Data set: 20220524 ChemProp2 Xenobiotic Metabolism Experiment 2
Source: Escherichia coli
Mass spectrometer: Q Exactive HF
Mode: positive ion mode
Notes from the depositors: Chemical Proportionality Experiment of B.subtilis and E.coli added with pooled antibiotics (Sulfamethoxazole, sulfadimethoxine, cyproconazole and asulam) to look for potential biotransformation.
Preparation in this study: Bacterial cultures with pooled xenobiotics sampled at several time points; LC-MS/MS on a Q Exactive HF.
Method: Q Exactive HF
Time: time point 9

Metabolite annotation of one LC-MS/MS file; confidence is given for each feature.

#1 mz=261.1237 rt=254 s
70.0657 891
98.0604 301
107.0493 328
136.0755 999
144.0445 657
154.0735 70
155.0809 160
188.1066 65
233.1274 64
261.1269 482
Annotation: cyclo(tyrosyl-prolyl), C14H16N2O3, [M+H]+, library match (level 2). SMILES O=C1C(Cc2ccc(O)cc2)N=C(O)C2CCCN12.
Peaks: m/z 188.1066 C12H14NO+ (loss of C2H3NO2); m/z 155.0809 C7H11N2O2+ from *C1N=C(O)C2CCCN2C1=O; m/z 136.0755 C8H10NO+ tyrosine immonium; m/z 107.0493 C7H7O+ hydroxybenzyl; m/z 98.0604 C5H8NO+; m/z 70.0657 C4H8N+ pyrrolinium (proline/pyrrolidine immonium)

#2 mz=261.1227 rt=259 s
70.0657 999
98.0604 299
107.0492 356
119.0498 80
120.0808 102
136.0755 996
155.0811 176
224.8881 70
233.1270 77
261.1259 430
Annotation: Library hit: cyclo(tyrosyl-prolyl); C14H16N2O3; [M+H]+; O=C1C(Cc2ccc(O)cc2)N=C(O)C2CCCN12.
Peaks: m/z 261.1259 C14H17N2O3+ precursor; m/z 155.0811 C7H11N2O2+ from *C1N=C(O)C2CCCN2C1=O; m/z 136.0755 C8H10NO+ tyrosine immonium; m/z 119.0498 C8H7O+; m/z 107.0492 C7H7O+ hydroxybenzyl; m/z 98.0604 C5H8NO+; m/z 70.0657 C4H8N+ pyrrolinium (proline/pyrrolidine immonium)

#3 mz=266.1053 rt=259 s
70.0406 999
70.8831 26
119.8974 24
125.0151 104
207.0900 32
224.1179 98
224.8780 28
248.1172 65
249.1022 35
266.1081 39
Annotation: Unassigned.
